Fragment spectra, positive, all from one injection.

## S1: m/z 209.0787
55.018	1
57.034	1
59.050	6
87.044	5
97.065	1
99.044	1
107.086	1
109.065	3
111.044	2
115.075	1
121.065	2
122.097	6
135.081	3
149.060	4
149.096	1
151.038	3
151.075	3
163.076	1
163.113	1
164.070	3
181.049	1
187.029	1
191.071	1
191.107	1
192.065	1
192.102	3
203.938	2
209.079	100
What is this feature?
Ion C9H14NaO4+, likely [M+Na]+ of C9H14O4; structure open. Another ion of the same compound would help confirm this. (p = 0.91). RT = 0.8 min.
Assigned peaks: m/z 55.018 C3H3O+ | m/z 57.034 C3H5O+ | m/z 59.050 C3H7O+ | m/z 87.044 C4H7O2+ | m/z 97.065 C6H9O+ | m/z 99.044 C5H7O2+ | m/z 107.086 C8H11+ | m/z 109.065 C7H9O+ | m/z 111.044 C6H7O2+ (loss of C3H7NaO2) | m/z 115.075 C6H11O2+ (loss of C3H3NaO2) | m/z 121.065 C8H9O+ (loss of CH5NaO3) | m/z 135.081 C9H11O+ (loss of H3NaO3) | m/z 149.060 C9H9O2+ (loss of H5NaO2) | m/z 151.075 C9H11O2+ (loss of H3NaO2) | m/z 209.079 C9H14NaO4+ (precursor)

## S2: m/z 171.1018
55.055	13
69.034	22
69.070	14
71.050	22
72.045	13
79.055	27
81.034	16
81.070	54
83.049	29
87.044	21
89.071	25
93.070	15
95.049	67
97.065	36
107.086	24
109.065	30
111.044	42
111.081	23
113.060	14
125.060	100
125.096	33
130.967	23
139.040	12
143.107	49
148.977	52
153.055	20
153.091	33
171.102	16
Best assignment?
The ion is C9H15O3+. (p = 1.00). RT = 0.5 min.
Assigned peaks: m/z 55.055 C4H7+ | m/z 69.034 C4H5O+ | m/z 69.070 C5H9+ | m/z 71.050 C4H7O+ | m/z 79.055 C6H7+ (loss of C3H8O3) | m/z 81.034 C5H5O+ (loss of C4H10O2) | m/z 81.070 C6H9+ (loss of C3H6O3) | m/z 83.049 C5H7O+ (loss of C4H8O2) | m/z 87.044 C4H7O2+ (loss of C5H8O) | m/z 93.070 C7H9+ (loss of C2H6O3) | m/z 95.049 C6H7O+ (loss of C3H8O2) | m/z 97.065 C6H9O+ (loss of C3H6O2) | m/z 107.086 C8H11+ (loss of CH2O2 + H2O) | m/z 109.065 C7H9O+ (loss of C2H6O2) | m/z 111.044 C6H7O2+ (loss of C3H8O) | m/z 111.081 C7H11O+ (loss of C2H4O2) | m/z 113.060 C6H9O2+ (loss of C3H6O) | m/z 125.060 C7H9O2+ (loss of C2H6O) | m/z 125.096 C8H13O+ (loss of CH2O2) | m/z 143.107 C8H15O2+ (loss of CO) | m/z 153.091 C9H13O2+ (loss of H2O) | m/z 171.102 C9H15O3+ (precursor)

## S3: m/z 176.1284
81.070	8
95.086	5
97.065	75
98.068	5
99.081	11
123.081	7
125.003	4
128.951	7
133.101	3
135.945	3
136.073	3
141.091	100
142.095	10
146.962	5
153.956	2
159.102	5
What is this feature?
Ion C8H18NO3+, likely [M+NH4]+ of C8H14O3; structure open. (p = 0.97). RT = 1.0 min.
Assigned peaks: m/z 81.070 C6H9+ (loss of C2H9NO3) | m/z 95.086 C7H11+ (loss of CH7NO3) | m/z 97.065 C6H9O+ (loss of C2H9NO2) | m/z 99.081 C6H11O+ (loss of C2H7NO2) | m/z 123.081 C8H11O+ (loss of 2 H2O + NH3) | m/z 141.091 C8H13O2+ (loss of H2O + NH3) | m/z 159.102 C8H15O3+ (loss of NH3)
Chance of each structure for C8H14O3 [M+NH4]+: 0.05 5-ethyl-5-[(1R)-1-hydroxyethyl]oxolan-2-one, CCC1(C(C)O)CCC(=O)O1 | 0.05 4-ethyl-5-oxohexanoic acid, CCC(CCC(=O)O)C(C)=O | 0.04 6-(1-hydroxyethyl)-5-methyloxan-2-one, CC(O)C1OC(=O)CCC1C | 0.86 not listed

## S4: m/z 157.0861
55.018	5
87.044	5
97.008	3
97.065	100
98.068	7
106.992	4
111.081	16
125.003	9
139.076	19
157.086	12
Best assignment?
The ion is C8H13O3+. (p = 1.00). RT = 0.8 min.
Assigned peaks: m/z 55.018 C3H3O+ | m/z 87.044 C4H7O2+ (loss of C4H6O) | m/z 97.065 C6H9O+ (loss of C2H4O2) | m/z 111.081 C7H11O+ (loss of CH2O2) | m/z 139.076 C8H11O2+ (loss of H2O) | m/z 157.086 C8H13O3+ (precursor)

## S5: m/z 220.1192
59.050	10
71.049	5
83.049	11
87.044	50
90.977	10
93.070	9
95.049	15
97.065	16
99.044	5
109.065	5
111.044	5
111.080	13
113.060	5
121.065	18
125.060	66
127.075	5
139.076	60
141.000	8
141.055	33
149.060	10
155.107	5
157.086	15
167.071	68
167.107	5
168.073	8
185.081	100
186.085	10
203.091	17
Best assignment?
Ion C9H18NO5+, likely [M+NH4]+ of C9H14O5; structure open. (p = 0.98). RT = 0.8 min.
Assigned peaks: m/z 59.050 C3H7O+ | m/z 71.049 C4H7O+ | m/z 83.049 C5H7O+ | m/z 87.044 C4H7O2+ | m/z 93.070 C7H9+ | m/z 95.049 C6H7O+ | m/z 97.065 C6H9O+ | m/z 99.044 C5H7O2+ | m/z 109.065 C7H9O+ | m/z 111.044 C6H7O2+ | m/z 111.080 C7H11O+ | m/z 113.060 C6H9O2+ | m/z 121.065 C8H9O+ (loss of CH9NO4) | m/z 125.060 C7H9O2+ (loss of C2H9NO3) | m/z 127.075 C7H11O2+ (loss of C2H7NO3) | m/z 139.076 C8H11O2+ (loss of CH7NO3) | m/z 141.055 C7H9O3+ (loss of C2H9NO2) | m/z 149.060 C9H9O2+ (loss of H9NO3) | m/z 157.086 C8H13O3+ (loss of CH5NO2) | m/z 167.071 C9H11O3+ (loss of 2 H2O + NH3) | m/z 185.081 C9H13O4+ (loss of H2O + NH3) | m/z 203.091 C9H15O5+ (loss of NH3)

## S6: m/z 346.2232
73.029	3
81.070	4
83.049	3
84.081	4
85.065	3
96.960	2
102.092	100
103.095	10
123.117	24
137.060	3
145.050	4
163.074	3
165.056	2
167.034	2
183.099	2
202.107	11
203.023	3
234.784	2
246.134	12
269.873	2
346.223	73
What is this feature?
Ion C17H32NO6+, likely [M+H]+ of C17H31NO6; structure open. (p = 0.95). RT = 0.8 min.
Assigned peaks: m/z 84.081 C5H10N+ | m/z 102.092 C5H12NO+ | m/z 123.117 C9H15+ | m/z 202.107 C9H16NO4+ | m/z 246.134 C11H20NO5+ | m/z 346.223 C17H32NO6+ (precursor)
Chance of each structure for C17H31NO6 [M+H]+: 0.16 CC1(C)CC(OC(=O)CCC(=O)OCCO)CC(C)(C)N1CCO (in silico) | 0.05 CC1(C)CC(OCCOC(=O)CCC(=O)O)CC(C)(C)N1CCO (in silico) | 0.79 not listed

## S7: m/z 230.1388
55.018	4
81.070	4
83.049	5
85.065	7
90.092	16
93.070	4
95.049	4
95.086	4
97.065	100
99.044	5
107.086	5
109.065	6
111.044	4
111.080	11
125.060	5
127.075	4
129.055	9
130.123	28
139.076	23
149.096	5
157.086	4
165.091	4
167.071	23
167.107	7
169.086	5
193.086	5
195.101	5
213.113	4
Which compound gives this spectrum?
The ion is C11H20NO4+. (p = 1.00). RT = 0.8 min.
Assigned peaks: m/z 55.018 C3H3O+ | m/z 81.070 C6H9+ | m/z 83.049 C5H7O+ | m/z 85.065 C5H9O+ | m/z 93.070 C7H9+ | m/z 95.049 C6H7O+ | m/z 97.065 C6H9O+ | m/z 99.044 C5H7O2+ | m/z 107.086 C8H11+ | m/z 109.065 C7H9O+ | m/z 111.044 C6H7O2+ | m/z 111.080 C7H11O+ | m/z 125.060 C7H9O2+ | m/z 129.055 C6H9O3+ | m/z 139.076 C8H11O2+ (loss of C3H9NO2) | m/z 149.096 C10H13O+ (loss of CH7NO3) | m/z 157.086 C8H13O3+ (loss of C3H7NO) | m/z 165.091 C10H13O2+ (loss of CH7NO2) | m/z 167.071 C9H11O3+ (loss of C2H9NO) | m/z 167.107 C10H15O2+ (loss of CH5NO2) | m/z 169.086 C9H13O3+ (loss of C2H7NO) | m/z 195.101 C11H15O3+ (loss of H2O + NH3) | m/z 213.113 C11H17O4+ (loss of NH3)

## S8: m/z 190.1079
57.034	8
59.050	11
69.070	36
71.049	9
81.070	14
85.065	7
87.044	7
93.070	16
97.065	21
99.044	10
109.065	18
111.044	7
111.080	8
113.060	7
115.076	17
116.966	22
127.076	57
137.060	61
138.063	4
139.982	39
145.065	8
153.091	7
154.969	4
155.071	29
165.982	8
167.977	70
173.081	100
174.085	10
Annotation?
Ion C8H16NO4+, likely [M+NH4]+ of C8H12O4; structure open. (p = 0.96). RT = 1.0 min.
Assigned peaks: m/z 57.034 C3H5O+ | m/z 59.050 C3H7O+ | m/z 69.070 C5H9+ | m/z 71.049 C4H7O+ | m/z 81.070 C6H9+ | m/z 85.065 C5H9O+ | m/z 87.044 C4H7O2+ | m/z 93.070 C7H9+ (loss of CH7NO4) | m/z 97.065 C6H9O+ (loss of C2H7NO3) | m/z 99.044 C5H7O2+ (loss of C3H9NO2) | m/z 109.065 C7H9O+ (loss of CH7NO3) | m/z 111.044 C6H7O2+ (loss of C2H9NO2) | m/z 111.080 C7H11O+ (loss of CH5NO3) | m/z 113.060 C6H9O2+ (loss of C2H7NO2) | m/z 115.076 C6H11O2+ (loss of C2H5NO2) | m/z 127.076 C7H11O2+ (loss of CH5NO2) | m/z 137.060 C8H9O2+ (loss of 2 H2O + NH3) | m/z 155.071 C8H11O3+ (loss of H2O + NH3) | m/z 173.081 C8H13O4+ (loss of NH3)

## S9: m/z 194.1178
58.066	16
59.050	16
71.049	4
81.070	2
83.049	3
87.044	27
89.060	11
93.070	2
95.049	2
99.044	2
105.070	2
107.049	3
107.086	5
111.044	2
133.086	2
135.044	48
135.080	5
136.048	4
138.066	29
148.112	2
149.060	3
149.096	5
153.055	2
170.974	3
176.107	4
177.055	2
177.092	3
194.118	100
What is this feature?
The ion is C11H16NO2+. (p = 0.99). RT = 0.7 min.
Assigned peaks: m/z 58.066 C3H8N+ | m/z 59.050 C3H7O+ | m/z 71.049 C4H7O+ | m/z 81.070 C6H9+ | m/z 83.049 C5H7O+ | m/z 87.044 C4H7O2+ | m/z 93.070 C7H9+ | m/z 95.049 C6H7O+ (loss of C5H9NO) | m/z 99.044 C5H7O2+ (loss of C6H9N) | m/z 105.070 C8H9+ (loss of C3H7NO2) | m/z 107.049 C7H7O+ (loss of C4H9NO) | m/z 107.086 C8H11+ (loss of C3H5NO2) | m/z 111.044 C6H7O2+ (loss of C5H9N) | m/z 135.044 C8H7O2+ (loss of C3H9N) | m/z 135.080 C9H11O+ (loss of C2H5NO) | m/z 148.112 C10H14N+ (loss of CH2O2) | m/z 149.060 C9H9O2+ (loss of C2H7N) | m/z 149.096 C10H13O+ (loss of CH3NO) | m/z 176.107 C11H14NO+ (loss of H2O) | m/z 177.092 C11H13O2+ (loss of NH3) | m/z 194.118 C11H16NO2+ (precursor)

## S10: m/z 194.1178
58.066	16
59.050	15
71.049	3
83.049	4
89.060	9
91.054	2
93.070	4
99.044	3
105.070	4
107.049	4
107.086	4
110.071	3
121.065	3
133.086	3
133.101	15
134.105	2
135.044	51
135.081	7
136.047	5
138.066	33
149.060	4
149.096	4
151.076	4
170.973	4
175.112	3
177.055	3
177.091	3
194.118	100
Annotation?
The ion is C11H16NO2+. (p = 0.98). RT = 1.0 min.
Assigned peaks: m/z 58.066 C3H8N+ | m/z 59.050 C3H7O+ | m/z 71.049 C4H7O+ | m/z 83.049 C5H7O+ | m/z 91.054 C7H7+ | m/z 93.070 C7H9+ | m/z 99.044 C5H7O2+ (loss of C6H9N) | m/z 105.070 C8H9+ (loss of C3H7NO2) | m/z 107.049 C7H7O+ (loss of C4H9NO) | m/z 107.086 C8H11+ (loss of C3H5NO2) | m/z 121.065 C8H9O+ (loss of C3H7NO) | m/z 133.101 C10H13+ (loss of CH3NO2) | m/z 135.044 C8H7O2+ (loss of C3H9N) | m/z 135.081 C9H11O+ (loss of C2H5NO) | m/z 149.060 C9H9O2+ (loss of C2H7N) | m/z 149.096 C10H13O+ (loss of CH3NO) | m/z 151.076 C9H11O2+ (loss of C2H5N) | m/z 177.091 C11H13O2+ (loss of NH3) | m/z 194.118 C11H16NO2+ (precursor)

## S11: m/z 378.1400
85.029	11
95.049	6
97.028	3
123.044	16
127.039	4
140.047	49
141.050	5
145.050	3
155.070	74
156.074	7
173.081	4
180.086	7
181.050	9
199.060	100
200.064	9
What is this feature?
[M+NH4]+ of C15H20O10: Glucosyringic acid, COc1cc(C(=O)O)cc(OC)c1OC1OC(CO)C(O)C(O)C1O, or an isomer much like it. Class: Tannins. (p = 0.94). RT = 0.8 min.
Assigned peaks: m/z 85.029 C4H5O2+ | m/z 95.049 C6H7O+ | m/z 123.044 C7H7O2+ | m/z 127.039 C6H7O3+ | m/z 140.047 C7H8O3+• | m/z 155.070 C8H11O3+ | m/z 180.086 C6H14NO5+ | m/z 181.050 C9H9O4+ | m/z 199.060 C9H11O5+
Chance of each structure for C15H20O10 [M+NH4]+: 0.40 Glucosyringic acid, COc1cc(C(=O)O)cc(OC)c1OC1OC(CO)C(O)C(O)C1O | 0.12 Benzoic acid + 1O, 2MeO, O-Hex, COc1cc(C(=O)OC2OC(CO)C(O)C(O)C2O)cc(OC)c1O | 0.48 not listed

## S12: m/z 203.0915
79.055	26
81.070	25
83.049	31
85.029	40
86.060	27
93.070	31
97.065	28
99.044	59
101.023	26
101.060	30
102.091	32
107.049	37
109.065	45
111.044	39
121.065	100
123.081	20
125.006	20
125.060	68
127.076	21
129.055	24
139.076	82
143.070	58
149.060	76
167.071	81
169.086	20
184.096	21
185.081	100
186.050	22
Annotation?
The ion is C9H15O5+. (p = 0.96). RT = 0.6 min.
Assigned peaks: m/z 79.055 C6H7+ | m/z 81.070 C6H9+ | m/z 83.049 C5H7O+ | m/z 85.029 C4H5O2+ | m/z 93.070 C7H9+ | m/z 97.065 C6H9O+ | m/z 99.044 C5H7O2+ | m/z 101.023 C4H5O3+ | m/z 101.060 C5H9O2+ | m/z 107.049 C7H7O+ (loss of C2H8O4) | m/z 109.065 C7H9O+ (loss of C2H6O4) | m/z 111.044 C6H7O2+ (loss of C3H8O3) | m/z 121.065 C8H9O+ (loss of CH6O4) | m/z 123.081 C8H11O+ (loss of CH4O4) | m/z 125.060 C7H9O2+ (loss of C2H6O3) | m/z 127.076 C7H11O2+ (loss of C2H4O3) | m/z 129.055 C6H9O3+ (loss of C3H6O2) | m/z 139.076 C8H11O2+ (loss of CH2O2 + H2O) | m/z 143.070 C7H11O3+ (loss of C2H4O2) | m/z 149.060 C9H9O2+ (loss of 3 H2O) | m/z 167.071 C9H11O3+ (loss of 2 H2O) | m/z 185.081 C9H13O4+ (loss of H2O)

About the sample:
Organism or sample type: Homo sapiens
Instrument: Q Exactive
Extract: ethanol-water (9:1)
Material: arm skin swab
Time: day 2
Method: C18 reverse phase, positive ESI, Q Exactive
Tags: SEED, untargeted metabolomics, fecal
MassIVE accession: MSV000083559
